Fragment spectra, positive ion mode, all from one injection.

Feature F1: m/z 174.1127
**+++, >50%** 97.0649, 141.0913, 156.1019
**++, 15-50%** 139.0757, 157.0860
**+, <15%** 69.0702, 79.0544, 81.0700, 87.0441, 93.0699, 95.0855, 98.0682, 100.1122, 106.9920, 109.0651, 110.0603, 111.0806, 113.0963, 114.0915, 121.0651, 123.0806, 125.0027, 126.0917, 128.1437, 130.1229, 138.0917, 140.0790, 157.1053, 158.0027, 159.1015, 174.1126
The ion is C8H16NO3+. Retention time: 1.2 min.
Peak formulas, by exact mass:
m/z 174.1126 C8H16NO3+ (precursor)
m/z 157.0860 C8H13O3+ (loss of NH3)
m/z 156.1019 C8H14NO2+ (loss of H2O)
m/z 139.0757 C8H11O2+ (loss of H2O + NH3)
m/z 138.0917 C8H12NO+ (loss of 2 H2O)
m/z 130.1229 C7H16NO+ (loss of CO2)
m/z 121.0651 C8H9O+ (loss of 2 H2O + NH3)
m/z 114.0915 C6H12NO+ (loss of C2H4O2)
m/z 111.0806 C7H11O+ (loss of CH5NO2)
m/z 97.0649 C6H9O+ (loss of C2H7NO2)
m/z 95.0855 C7H11+ (loss of CH5NO3)
m/z 93.0699 C7H9+ (loss of CH7NO3)
m/z 87.0441 C4H7O2+ (loss of C4H9NO)
m/z 81.0700 C6H9+ (loss of C2H7NO3)
m/z 69.0702 C5H9+

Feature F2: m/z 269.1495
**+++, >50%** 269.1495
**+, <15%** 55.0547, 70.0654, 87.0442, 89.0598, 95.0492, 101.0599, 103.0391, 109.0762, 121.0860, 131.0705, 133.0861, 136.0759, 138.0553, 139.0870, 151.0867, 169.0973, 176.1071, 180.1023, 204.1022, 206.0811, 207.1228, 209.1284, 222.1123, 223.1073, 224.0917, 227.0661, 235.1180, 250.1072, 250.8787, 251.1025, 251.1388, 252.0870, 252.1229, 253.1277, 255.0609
The ion is C13H21N2O4+. Retention time: 1.1 min.
Peak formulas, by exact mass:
m/z 269.1495 C13H21N2O4+ (precursor)
m/z 252.1229 C13H18NO4+ (loss of NH3)
m/z 251.1388 C13H19N2O3+ (loss of H2O)
m/z 224.0917 C11H14NO4+ (loss of C2H7N)
m/z 223.1073 C11H15N2O3+ (loss of C2H6O)
m/z 222.1123 C12H16NO3+ (loss of CH5NO)
m/z 209.1284 C11H17N2O2+ (loss of C2H4O2)
m/z 206.0811 C11H12NO3+ (loss of C2H9NO)
m/z 204.1022 C12H14NO2+ (loss of CH7NO2)
m/z 180.1023 C10H14NO2+ (loss of C3H7NO2)
m/z 176.1071 C11H14NO+ (loss of C2H7NO3)
m/z 169.0973 C8H13N2O2+
m/z 151.0867 C8H11N2O+
m/z 139.0870 C7H11N2O+
m/z 138.0553 C7H8NO2+
m/z 136.0759 C8H10NO+
m/z 133.0861 C6H13O3+
m/z 131.0705 C6H11O3+
m/z 121.0860 C5H13O3+
m/z 109.0762 C6H9N2+
m/z 103.0391 C4H7O3+
m/z 101.0599 C5H9O2+
m/z 95.0492 C6H7O+
m/z 89.0598 C4H9O2+
m/z 87.0442 C4H7O2+
m/z 70.0654 C4H8N+
m/z 55.0547 C4H7+

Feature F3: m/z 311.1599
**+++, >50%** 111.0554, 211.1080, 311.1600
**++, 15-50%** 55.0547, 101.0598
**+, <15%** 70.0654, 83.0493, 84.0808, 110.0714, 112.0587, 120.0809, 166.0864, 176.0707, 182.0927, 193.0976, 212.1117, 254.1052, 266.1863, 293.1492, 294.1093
Tentative composition C15H23N2O5+. Another ion of the same compound would help confirm this. Retention time: 1.2 min.
Peak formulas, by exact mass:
m/z 311.1600 C15H23N2O5+ (precursor)
m/z 211.1080 C10H15N2O3+
m/z 193.0976 C10H13N2O2+
m/z 176.0707 C10H10NO2+
m/z 166.0864 C9H12NO2+
m/z 120.0809 C8H10N+
m/z 111.0554 C5H7N2O+
m/z 101.0598 C5H9O2+
m/z 83.0493 C5H7O+
m/z 70.0654 C4H8N+
m/z 55.0547 C4H7+

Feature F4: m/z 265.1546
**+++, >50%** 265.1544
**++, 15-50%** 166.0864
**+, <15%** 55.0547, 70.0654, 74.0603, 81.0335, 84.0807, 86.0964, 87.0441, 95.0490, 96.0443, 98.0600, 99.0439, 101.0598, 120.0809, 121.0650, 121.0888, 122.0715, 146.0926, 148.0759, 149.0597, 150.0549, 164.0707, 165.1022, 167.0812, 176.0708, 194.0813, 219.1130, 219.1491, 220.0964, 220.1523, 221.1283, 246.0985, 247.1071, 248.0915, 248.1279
The ion is C14H21N2O3+. Retention time: 1.2 min.
Peak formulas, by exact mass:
m/z 265.1544 C14H21N2O3+ (precursor)
m/z 248.1279 C14H18NO3+ (loss of NH3)
m/z 221.1283 C12H17N2O2+ (loss of C2H4O)
m/z 220.0964 C12H14NO3+ (loss of C2H7N)
m/z 219.1491 C13H19N2O+ (loss of CH2O2)
m/z 219.1130 C12H15N2O2+ (loss of C2H6O)
m/z 194.0813 C10H12NO3+ (loss of C4H9N)
m/z 176.0708 C10H10NO2+ (loss of C4H11NO)
m/z 167.0812 C8H11N2O2+ (loss of C6H10O)
m/z 166.0864 C9H12NO2+ (loss of C5H9NO)
m/z 165.1022 C9H13N2O+
m/z 164.0707 C9H10NO2+
m/z 150.0549 C8H8NO2+
m/z 149.0597 C9H9O2+
m/z 148.0759 C9H10NO+
m/z 121.0888 C8H11N+•
m/z 121.0650 C8H9O+
m/z 120.0809 C8H10N+
m/z 101.0598 C5H9O2+
m/z 99.0439 C5H7O2+
m/z 98.0600 C5H8NO+
m/z 96.0443 C5H6NO+
m/z 95.0490 C6H7O+
m/z 87.0441 C4H7O2+
m/z 86.0964 C5H12N+
m/z 84.0807 C5H10N+
m/z 81.0335 C5H5O+
m/z 74.0603 C3H8NO+
m/z 70.0654 C4H8N+
m/z 55.0547 C4H7+

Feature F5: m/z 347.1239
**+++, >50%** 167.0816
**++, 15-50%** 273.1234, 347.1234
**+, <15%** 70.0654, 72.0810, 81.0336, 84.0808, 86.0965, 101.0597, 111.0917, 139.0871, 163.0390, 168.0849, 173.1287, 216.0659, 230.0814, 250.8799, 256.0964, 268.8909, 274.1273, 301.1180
Ion C17H19N2O6+, likely [M+H]+ of C17H18N2O6; structure open. Retention time: 1.2 min.
Peak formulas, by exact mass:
m/z 347.1234 C17H19N2O6+ (precursor)
m/z 301.1180 C16H17N2O4+ (loss of CH2O2)
m/z 273.1234 C15H17N2O3+ (loss of C2H2O3)
m/z 256.0964 C15H14NO3+ (loss of C2H5NO3)
m/z 216.0659 C12H10NO3+
m/z 167.0816 C8H11N2O2+
m/z 163.0390 C9H7O3+
m/z 139.0871 C7H11N2O+
m/z 111.0917 C6H11N2+
m/z 101.0597 C5H9O2+
m/z 86.0965 C5H12N+
m/z 84.0808 C5H10N+
m/z 81.0336 C5H5O+
m/z 72.0810 C4H10N+
m/z 70.0654 C4H8N+

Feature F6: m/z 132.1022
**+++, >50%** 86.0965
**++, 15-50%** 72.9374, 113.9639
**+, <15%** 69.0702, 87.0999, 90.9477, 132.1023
Ion C6H14NO2+, likely [M+H]+ of C6H13NO2; structure open. Likely class: Carboxylic acids and derivatives. Retention time: 1.2 min.
Chance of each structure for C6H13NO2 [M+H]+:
0.23 Leucine, CC(C)CC(N)C(=O)O
0.12 Isoleucine, CCC(C)C(N)C(=O)O
0.05 Norleucine, CCCCC(N)C(=O)O
0.60 something else
Peak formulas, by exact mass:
m/z 132.1023 C6H14NO2+ (precursor)
m/z 86.0965 C5H12N+ (loss of CH2O2)
m/z 69.0702 C5H9+ (loss of CH5NO2)

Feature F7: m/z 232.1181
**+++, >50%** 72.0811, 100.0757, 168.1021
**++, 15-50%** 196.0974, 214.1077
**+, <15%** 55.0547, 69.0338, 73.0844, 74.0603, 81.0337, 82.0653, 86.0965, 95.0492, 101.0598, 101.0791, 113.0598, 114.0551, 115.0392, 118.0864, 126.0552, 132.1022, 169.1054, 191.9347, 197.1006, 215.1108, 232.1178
Ion C10H18NO5+, likely [M+H]+ of C10H17NO5; structure open. Retention time: 1.3 min.
Chance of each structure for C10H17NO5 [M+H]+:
0.13 CC(CC(=O)O)C(=O)NC(C(=O)O)C(C)C (in silico)
0.05 CC(CC(=O)NC(C(=O)O)C(C)C)C(=O)O (in silico)
0.82 something else
Peak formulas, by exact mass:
m/z 232.1178 C10H18NO5+ (precursor)
m/z 214.1077 C10H16NO4+ (loss of H2O)
m/z 196.0974 C10H14NO3+ (loss of 2 H2O)
m/z 168.1021 C9H14NO2+ (loss of CH2O2 + H2O)
m/z 132.1022 C6H14NO2+
m/z 114.0551 C5H8NO2+
m/z 101.0598 C5H9O2+
m/z 100.0757 C5H10NO+
m/z 86.0965 C5H12N+
m/z 82.0653 C5H8N+
m/z 81.0337 C5H5O+
m/z 74.0603 C3H8NO+
m/z 72.0811 C4H10N+
m/z 55.0547 C4H7+

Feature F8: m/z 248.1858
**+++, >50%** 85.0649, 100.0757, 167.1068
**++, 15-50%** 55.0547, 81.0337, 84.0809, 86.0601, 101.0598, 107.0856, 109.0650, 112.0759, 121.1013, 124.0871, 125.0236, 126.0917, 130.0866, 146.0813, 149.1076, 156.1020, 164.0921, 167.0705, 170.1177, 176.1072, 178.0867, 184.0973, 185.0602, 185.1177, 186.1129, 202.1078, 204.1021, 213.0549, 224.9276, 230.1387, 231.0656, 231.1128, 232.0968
The ion is C12H26NO4+. Retention time: 1.1 min.
Peak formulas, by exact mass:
m/z 186.1129 C9H16NO3+ (loss of C3H10O)
m/z 185.1177 C10H17O3+ (loss of C2H9NO)
m/z 170.1177 C9H16NO2+ (loss of C3H10O2)
m/z 167.1068 C10H15O2+ (loss of C2H11NO2)
m/z 164.0921 C6H14NO4+ (loss of C6H12)
m/z 121.1013 C9H13+
m/z 109.0650 C7H9O+
m/z 107.0856 C8H11+
m/z 101.0598 C5H9O2+
m/z 85.0649 C5H9O+
m/z 81.0337 C5H5O+
m/z 55.0547 C4H7+

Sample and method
Species: Homo sapiens
Instrument: Q Exactive
Study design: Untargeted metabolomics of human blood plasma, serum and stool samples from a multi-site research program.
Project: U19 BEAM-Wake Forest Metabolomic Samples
Tags: Serum, Plasma, Fecal
Repository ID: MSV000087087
